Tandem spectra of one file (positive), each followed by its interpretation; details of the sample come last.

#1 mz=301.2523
301.2530:100 precursor
299.2371:23
284.2432:12
283.2417:77 C21H31+
231.1764:18
205.1582:22 C14H21O+
199.1457:13
189.1635:13 C14H21+
187.1478:29 C14H19+
121.1015:12 C9H13+
The ion is C21H33O+. Estimated probability 1.00. RT = 4.4 min.
Chance of each structure: Allylestrenol, C=CCC1(O)CCC2C3CCC4=CCCCC4C3CCC21C as [M+H]+ (0.25); C=CC1(C)CC=C2C(CCC3C(C)(C(C)=O)CCCC23C)C1 as [M+H]+ (0.16); 3alpha-hydroxy-5alpha-pregnan-20-one, CC(=O)C1CCC2C3CCC4CC(O)CCC4(C)C3CCC12C as [M+H-H2O]+ (0.10); CCC1CC2C3CCC(=O)C3(C)CCC2C2(C)CCCC=C12 as [M+H]+ (0.09); none of these (0.40)

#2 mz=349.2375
349.2412:4
332.2269:3
331.2249:15 C21H31O3+
314.2198:16
313.2157:100 C21H29O2+
295.2086:13
243.1744:12 C17H23O+
187.1096:2
173.1306:4
145.1021:2
Ion C21H33O4+, likely [M+H]+ of C21H32O4; structure open. Estimated probability 0.93. RT = 4.0 min

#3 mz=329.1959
329.1975:4 precursor
269.1739:4
209.1556:6
150.1375:11
149.1319:100 C11H17+
121.1001:9 C9H13+
108.0888:3
107.0847:24 C8H11+
93.0690:17 C7H9+
81.0697:3
Ion C17H29O6+, likely [M+H]+ of C17H28O6; structure open. Likely class: Carboxylic acids and derivatives. Estimated probability 0.90. RT = 5.3 min

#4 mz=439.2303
439.2297:100 precursor
437.2508:12
380.2148:4
379.2081:15 C19H32NaO6+
320.1970:2 C19H28O4+•
319.1877:10 C17H28NaO4+
317.2118:2
259.1658:2 C15H24NaO2+
177.1626:5 C13H21+
121.1009:3 C9H13+
Ion C21H36NaO8+, likely [M+Na]+ of C21H36O8; structure open. Estimated probability 0.97. RT = 5.7 min

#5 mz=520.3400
520.3402:100 precursor
503.3312:1
502.3281:3 C26H49NO6P+
337.2731:1
258.1099:1
185.0764:3
184.0731:48 C5H15NO4P+
124.9996:4 C2H6O4P+
104.1063:16 C5H14NO+
86.0964:2
LPC 18:2, C26H50NO7P, [M+H]+; lysophosphatidylcholine by its class-specific fragments. The chain is known only by its carbons and double bonds. RT = 5.7 min

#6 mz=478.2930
478.2937:83 precursor
472.1809:13
460.2848:29
449.1794:7
338.2754:25
337.2720:100 C21H37O3+
306.2772:11 C20H36NO+
199.1690:22 C12H23O2+
177.1656:8
109.1029:6
LPE 18:2, C23H44NO7P, [M+H]+; lysophosphatidylethanolamine by its class-specific fragments. The chain is known only by its carbons and double bonds. RT = 5.7 min

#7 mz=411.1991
411.1994:100 precursor
409.2181:15
352.1866:2 C19H28O6+•
351.1765:15 C17H28NaO6+
349.1955:3
291.1573:2 C17H23O4+
149.1327:12 C11H17+
119.0848:6 C9H11+
107.0844:4 C8H11+
93.0704:4 C7H9+
Ion C19H32NaO8+, likely [M+Na]+ of C19H32O8; structure open. Likely class: Carboxylic acids and derivatives. Estimated probability 0.96. RT = 5.2 min

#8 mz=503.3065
503.3060:100 precursor
459.2791:8
309.1908:8
265.1641:11 C12H25O6+ (*CCOCCOCCOCCOCCOCCO)
221.1378:22 C10H21O5+ (*CCOCCOCCOCCOCCO)
178.1149:6
177.1117:67 C8H17O4+ (*CCOCCOCCOCCO)
134.0884:7
133.0853:100 C6H13O3+ (*CCOCCOCCO)
89.0587:72 C4H9O2+ (*CCOCCO)
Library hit: undecaethylene glycol; C22H46O12; [M+H]+; OCCOCCOCCOCCOCCOCCOCCOCCOCCOCCOCCO. RT = 2.8 min

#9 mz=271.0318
271.0310:42 precursor
158.0061:4
157.0159:7
156.0106:100 C6H6NO2S+ (*S(=O)(=O)c1ccc(N)cc1)
120.0552:2
116.0266:5 C3H6N3S+
109.0461:3
108.0438:20 C6H6NO+
92.0485:16 C6H6N+ (*c1ccc(N)cc1)
Neutral formula C9H10N4O2S2 ([M+H]+); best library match sulfamethizole, SMILES Cc1nnc(NS(=O)(=O)c2ccc(N)cc2)s1. RT = 2.6 min

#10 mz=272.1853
272.1852:100 precursor
251.0783:2
249.1136:3
214.1143:3
213.1108:17 C11H17O4+
207.0479:3
161.0642:2
144.1026:3
86.0299:3
85.0280:25 C4H5O2+
[M+H]+ of CAR 7:1, C14H25NO4 (rule-based lipid annotation). RT = 2.9 min

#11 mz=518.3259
518.3224:100 precursor
516.3426:4
515.2198:4
501.3255:5
234.9583:4
184.0720:63 C5H15NO4P+
181.0273:3
124.9982:14
104.1059:23 C5H14NO+
86.0954:13 C5H12N+
LPC 18:3, C26H48NO7P, [M+H]+; lysophosphatidylcholine by its class-specific fragments. RT = 5.5 min

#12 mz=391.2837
391.2820:22 precursor
374.2777:23
373.2727:100 C24H37O3+
371.2553:20
356.2666:20
355.2622:56 C24H35O2+
337.2529:20 C24H33O+
327.2681:45 C23H35O+
215.1781:19 C16H23+
199.1508:17
Tentative: 12-Ketolithocholic acid (C24H38O4, [M+H]+), CC(CCC(=O)O)C1CCC2C3CCC4CC(O)CCC4(C)C3CC(=O)C12C, or a close isomer. RT = 4.9 min

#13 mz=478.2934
478.2949:77 precursor
461.2896:6
460.2797:22 C23H43NO6P+
417.2383:4 C21H38O6P+
338.2768:22
337.2724:100 C21H37O3+
307.2819:5
306.2788:8 C20H36NO+
216.0642:7 C12H10NO3+
199.1686:77 C12H23O2+
Level 3: LPE 18:2 | C23H44NO7P | [M+H]+. Double-bond position and branching are not determined. RT = 5.6 min

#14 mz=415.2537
415.2537:100 precursor
371.2269:9 C16H35O9+
327.2012:8 C14H31O8+ (*OCCOCCOCCOCCOCCOCCOCCO)
283.1745:5 C12H27O7+ (*OCCOCCOCCOCCOCCOCCO)
265.1642:7 C12H25O6+ (*CCOCCOCCOCCOCCOCCO)
221.1377:17 C10H21O5+ (*CCOCCOCCOCCOCCO)
177.1116:57 C8H17O4+ (*CCOCCOCCOCCO)
134.0887:6
133.0852:98 C6H13O3+ (*CCOCCOCCO)
89.0588:78 C4H9O2+ (*CCOCCO)
Putatively Nonaethylene glycol (C18H38O10, [M+H]+): OCCOCCOCCOCCOCCOCCOCCOCCOCCO. RT = 2.7 min

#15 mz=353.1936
353.1931:100 precursor
351.2162:5
293.1718:14 C15H26NaO4+
271.1971:1
233.1505:1 C13H22NaO2+
151.1485:4 C11H19+
125.0936:1 C6H14NaO+
109.0993:3
95.0851:2 C7H11+
81.0691:2 C6H9+
Ion C17H30NaO6+, likely [M+Na]+ of C17H30O6; structure open. Estimated probability 0.98. RT = 5.6 min.
Chance of each structure for C17H30O6 [M+Na]+: (3,7-diacetyloxy-2,8-dimethylnonan-5-yl) acetate, CC(=O)OC(CC(OC(C)=O)C(C)C)CC(OC(C)=O)C(C)C (0.11); 2,2-bis(acetyloxymethyl)nonyl acetate, CCCCCCCC(COC(C)=O)(COC(C)=O)COC(C)=O (0.11); none of these (0.78)

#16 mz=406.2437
330.1965:14
329.1955:51 C17H29O6+
269.1748:9 C15H25O4+
150.1377:9
149.1323:100 C11H17+
121.0996:7
107.0842:16 C8H11+
93.0685:10
83.0854:5 C6H11+
79.0530:6
Ion C19H36NO8+, likely [M+NH4]+ of C19H32O8; structure open. Likely class: Carboxylic acids and derivatives. Estimated probability 0.97. RT = 5.3 min

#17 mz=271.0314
271.0320:37 precursor
158.0062:1
157.0122:10
156.0108:100 C6H6NO2S+ (*S(=O)(=O)c1ccc(N)cc1)
120.0537:1
116.0277:6 C3H6N3S+
109.0466:1
108.0442:20 C6H6NO+
93.0511:1
92.0489:14 C6H6N+ (*c1ccc(N)cc1)
Neutral formula C9H10N4O2S2 ([M+H]+); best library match sulfamethizole, SMILES Cc1nnc(NS(=O)(=O)c2ccc(N)cc2)s1. RT = 2.6 min

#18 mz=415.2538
415.2534:100 precursor
371.2270:8 C16H35O9+
327.2008:7 C14H31O8+ (*OCCOCCOCCOCCOCCOCCOCCO)
283.1743:4 C12H27O7+ (*OCCOCCOCCOCCOCCOCCO)
265.1637:6 C12H25O6+ (*CCOCCOCCOCCOCCOCCO)
221.1375:17 C10H21O5+ (*CCOCCOCCOCCOCCO)
177.1115:56 C8H17O4+ (*CCOCCOCCOCCO)
134.0884:6
133.0851:93 C6H13O3+ (*CCOCCOCCO)
89.0587:77 C4H9O2+ (*CCOCCO)
Nonaethylene glycol, C18H38O10, [M+H]+, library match (level 2). SMILES OCCOCCOCCOCCOCCOCCOCCOCCOCCO. RT = 2.6 min

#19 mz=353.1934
353.1933:100 precursor
351.2155:6
294.1690:1
293.1729:14 C17H25O4+
211.1663:2 C11H24NaO2+
151.1469:6 C11H19+
135.1140:1
109.0999:1 C8H13+
95.0839:3
81.0697:2 C6H9+
Ion C17H30NaO6+, likely [M+Na]+ of C17H30O6; structure open. Estimated probability 0.98. RT = 5.6 min.
Chance of each structure for C17H30O6 [M+Na]+: (3,7-diacetyloxy-2,8-dimethylnonan-5-yl) acetate, CC(=O)OC(CC(OC(C)=O)C(C)C)CC(OC(C)=O)C(C)C (0.11); 2,2-bis(acetyloxymethyl)nonyl acetate, CCCCCCCC(COC(C)=O)(COC(C)=O)COC(C)=O (0.11); none of these (0.78)

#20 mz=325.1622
325.1619:100 precursor
323.1790:12
266.1464:2
265.1419:16 C15H21O4+
263.1618:2 C14H24NaO3+
243.1566:2 C11H24NaO4+
203.1374:1
123.1162:15 C9H15+
85.0658:1
81.0700:4 C6H9+
Ion C15H26NaO6+, likely [M+Na]+ of C15H26O6; structure open. Estimated probability 0.97. RT = 5.0 min.
Chance of each structure for C15H26O6 [M+Na]+: 2,2-bis(acetyloxymethyl)heptyl acetate, CCCCCC(COC(C)=O)(COC(C)=O)COC(C)=O (0.08); (3,6-diacetyloxy-2,4-dimethylheptyl) acetate, CC(=O)OCC(C)C(OC(C)=O)C(C)CC(C)OC(C)=O (0.08); none of these (0.84)

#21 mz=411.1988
411.1992:100 precursor
409.2186:6
352.1831:3
351.1774:11 C17H28NaO6+
291.1556:5 C15H24NaO4+
150.1349:2
149.1321:15 C11H17+
121.1006:3 C9H13+
107.0852:3 C8H11+
93.0674:2
Ion C19H32NaO8+, likely [M+Na]+ of C19H32O8; structure open. Likely class: Carboxylic acids and derivatives. Estimated probability 0.99. RT = 5.2 min

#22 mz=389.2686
389.2690:7 precursor
372.2610:23
371.2578:100 C24H35O3+
353.2475:17 C24H33O2+
335.2375:6
326.2569:8
325.2526:39 C23H33O+
307.2419:5 C23H31+
147.1164:9 C11H15+
145.1003:6 C11H13+
The ion is C24H37O4+. Estimated probability 1.00. RT = 5.1 min

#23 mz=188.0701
188.0696:100 precursor
170.0609:7
146.0595:40 C9H8NO+
144.0777:11
143.0739:4
142.0667:4
129.0519:4
118.0642:7 C8H8N+
117.0703:4 C9H9+
111.0447:6
The ion is C11H10NO2+. Estimated probability 0.99. RT = 1.7 min

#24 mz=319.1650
319.1623:54 precursor
302.1570:15
301.1537:87 C17H21N2O3+
291.1720:22
273.1628:29
194.0811:94 C10H12NO3+
176.0716:14
166.0857:100 C9H12NO2+
148.0754:83 C9H10NO+
134.0593:19 C8H8NO+
Ion C17H23N2O4+, likely [M+H]+ of C17H22N2O4; structure open. Estimated probability 0.94. RT = 3.5 min

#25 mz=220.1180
220.1166:100 precursor
203.1095:3
202.1056:37
184.0977:16
142.0857:7 C7H12NO2+
124.0737:7
116.0353:6
103.0726:3
98.0247:3
90.0540:35 C3H8NO2+
[M+H]+ of pantothenic acid (C9H17NO5); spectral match. OC(C(=O)NCCC(=O)O)C(C)(C)CO. RT = 0.9 min

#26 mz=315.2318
315.2320:100 precursor
298.2225:30
297.2208:77 C21H29O+
295.1312:27
271.2060:11 C19H27O+
227.1786:24 C17H23+
199.0429:10
187.1478:12 C14H19+
185.0237:10
133.0645:10 C9H9O+
The ion is C21H31O2+. Estimated probability 0.99. RT = 3.9 min.
Chance of each structure: 17alpha-hydroxypregnenolone, CC(=O)C1(O)CCC2C3CC=C4CC(O)CCC4(C)C3CCC21C as [M+H-H2O]+ (0.25); 16-Dehydropregnenolone, CC(=O)C1=CCC2C3CC=C4CC(O)CCC4(C)C3CCC12C as [M+H]+ (0.20); Alfaxalone, CC(=O)C1CCC2C3CCC4CC(O)CCC4(C)C3C(=O)CC12C as [M+H-H2O]+ (0.13); 5beta-pregn-11-ene-3,20-dione, CC(=O)C1CCC2C3CCC4CC(=O)CCC4(C)C3C=CC12C as [M+H]+ (0.07); CC=C1C(=O)CC2C3CC=C4CC(O)CCC4(C)C3CCC12C as [M+H]+ (0.06); none of these (0.29)

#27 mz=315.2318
315.2327:36
298.2268:21
297.2210:100 C21H29O+
279.2081:19
271.2036:15 C19H27O+
227.1814:12
173.1344:16
171.1175:13
159.1162:12 C12H15+
145.1000:33 C11H13+
The ion is C21H31O2+. Estimated probability 1.00. RT = 3.8 min.
Chance of each structure: 16-Dehydropregnenolone, CC(=O)C1=CCC2C3CC=C4CC(O)CCC4(C)C3CCC12C as [M+H]+ (0.25); 17alpha-hydroxypregnenolone, CC(=O)C1(O)CCC2C3CC=C4CC(O)CCC4(C)C3CCC21C as [M+H-H2O]+ (0.12); CCOC1=CC2=CCC3C4CCC(=O)C4(C)CCC3C2(C)CC1 as [M+H]+ (0.10); CC=C1C(=O)CC2C3CC=C4CC(O)CCC4(C)C3CCC12C as [M+H]+ (0.06); COC1=C(C)C2=CCC3C4CCC(=O)C4(C)CCC3C2(C)CC1 as [M+H]+ (0.05); none of these (0.42)

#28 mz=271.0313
271.0312:54 precursor
177.9755:3
157.0141:12
156.0109:100 C6H6NO2S+ (*S(=O)(=O)c1ccc(N)cc1)
116.0267:6 C3H6N3S+
110.0606:2
109.0485:3
108.0438:25 C6H6NO+
92.0482:22 C6H6N+ (*c1ccc(N)cc1)
80.0476:1
Neutral formula C9H10N4O2S2 ([M+H]+); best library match sulfamethizole, SMILES Cc1nnc(NS(=O)(=O)c2ccc(N)cc2)s1. RT = 2.5 min

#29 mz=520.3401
520.3399:100 precursor
502.3278:4 C26H49NO6P+
337.2768:2
258.1085:2
185.0760:3
184.0728:54 C5H15NO4P+
124.9995:6 C2H6O4P+
105.1094:2
104.1060:18 C5H14NO+
86.0958:3 C5H12N+
Fragments are those of a lysophosphatidylcholine. Mass fits LPC 18:2, C26H50NO7P, as [M+H]+. RT = 5.7 min

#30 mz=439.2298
439.2298:100 precursor
437.2528:7
380.2148:3
379.2075:12 C19H32NaO6+
320.1908:2
319.1854:5 C17H28NaO4+
177.1634:4 C13H21+
121.1008:2 C9H13+
107.0855:2 C8H11+
95.0838:2
Ion C21H36NaO8+, likely [M+Na]+ of C21H36O8; structure open. Likely class: Carboxylic acids and derivatives. Estimated probability 0.98. RT = 5.7 min

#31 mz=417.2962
417.2976:11 precursor
400.2897:12
399.2854:47 C21H39N2O5+
313.2569:19
312.2531:100 C18H34NO3+
294.2442:7
237.2216:15 C16H29O+
163.0698:16
145.0606:22 C5H9N2O3+
106.0489:26 C3H8NO3+
Ion C21H41N2O6+, likely [M+H]+ of C21H40N2O6; structure open. Estimated probability 0.98. RT = 5.7 min.
Chance of each structure for C21H40N2O6 [M+H]+: CCCCCCCCCCCCCC(O)CC(=O)NCC(=O)NC(CO)C(=O)O (in silico) (0.20); CC(C)CCCCCCCCCCC(O)CC(=O)NCC(=O)NC(CO)C(=O)O (in silico) (0.04); none of these (0.76)

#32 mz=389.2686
389.2682:8 precursor
372.2616:23
371.2574:100 C24H35O3+
353.2472:18 C24H33O2+
335.2371:6 C24H31O+
326.2570:9
325.2526:42 C23H33O+
307.2400:5 C23H31+
147.1160:11 C11H15+
145.1005:5 C11H13+
The ion is C24H37O4+. Estimated probability 1.00. RT = 5.2 min

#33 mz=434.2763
357.2276:87 C19H33O6+
298.2097:18
297.2072:67 C20H27NO+•
237.1838:22 C15H25O2+
178.1702:16
177.1640:100 C13H21+
155.0126:17
135.1171:16 C10H15+
121.1004:31 C9H13+
95.0846:33 C7H11+
The ion is C21H40NO8+. Likely class: Carboxylic acids and derivatives. Estimated probability 1.00. RT = 5.7 min

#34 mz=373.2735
373.2769:32 precursor
355.2608:100 C24H35O2+
337.2565:15
327.2679:30 C23H35O+
309.2526:22
215.1802:24
213.1638:12 C16H21+
177.1250:11
119.0839:14
109.1009:12 C8H13+
The ion is C24H37O3+. Estimated probability 1.00. RT = 4.9 min

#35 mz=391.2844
391.2844:30 precursor
374.2769:26
373.2738:100 C24H37O3+
356.2651:17
355.2626:68 C24H35O2+
337.2533:19
327.2685:37 C23H35O+
309.2578:12 C23H33+
215.1796:10 C16H23+
161.1324:9 C12H17+
[M+H]+ of C24H38O4. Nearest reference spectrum 12-Ketolithocholic acid, CC(CCC(=O)O)C1CCC2C3CCC4CC(O)CCC4(C)C3CC(=O)C12C; the fit is partial, so an isomer is as likely. RT = 4.9 min

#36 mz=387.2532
371.2585:13
370.2435:15
369.2426:100 C24H33O3+
353.2469:14
351.2374:20
323.2311:10
225.1278:12
217.1577:10 C15H21O+
209.1324:10 C16H17+
135.0785:9
The ion is C24H35O4+. Likely class: Steroids and steroid derivatives. Estimated probability 0.99. RT = 4.5 min.
Chance of each structure for C24H34O4 [M+H]+: 3,12-Dioxo-5beta-chol-14-en-24-oic Acid, CC(CCC(=O)O)C1CC=C2C3CCC4CC(=O)CCC4(C)C3CC(=O)C21C (0.12); none of these (0.88)

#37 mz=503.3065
503.3063:100 precursor
459.2802:7
309.1903:8
265.1644:11 C12H25O6+ (*CCOCCOCCOCCOCCOCCO)
221.1379:22 C10H21O5+ (*CCOCCOCCOCCOCCO)
177.1116:66 C8H17O4+ (*CCOCCOCCOCCO)
134.0888:7
133.0853:97 C6H13O3+ (*CCOCCOCCO)
89.0588:77 C4H9O2+ (*CCOCCO)
87.0432:6 C4H7O2+
[M+H]+ of undecaethylene glycol (C22H46O12); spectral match. C(COCCO)OCCOCCOCCOCCOCCOCCOCCOCCOCCO. RT = 2.8 min

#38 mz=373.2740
373.2743:73 precursor
356.2702:44 C24H36O2+•
355.2637:100 C24H35O2+
337.2516:41 C24H33O+
320.2582:11
303.2259:11
255.2057:13
229.1655:11
199.1475:13 C15H19+
161.1304:20
The ion is C24H37O3+. Estimated probability 1.00. RT = 5.2 min

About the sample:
Species: Homo sapiens
Acquired on: maXis impact HD
Extract: 90% ethanol-water
Method: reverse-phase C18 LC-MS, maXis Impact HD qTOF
Material: stool (fecal swab)
Dataset: American Gut Phase 1 - Metabolomics
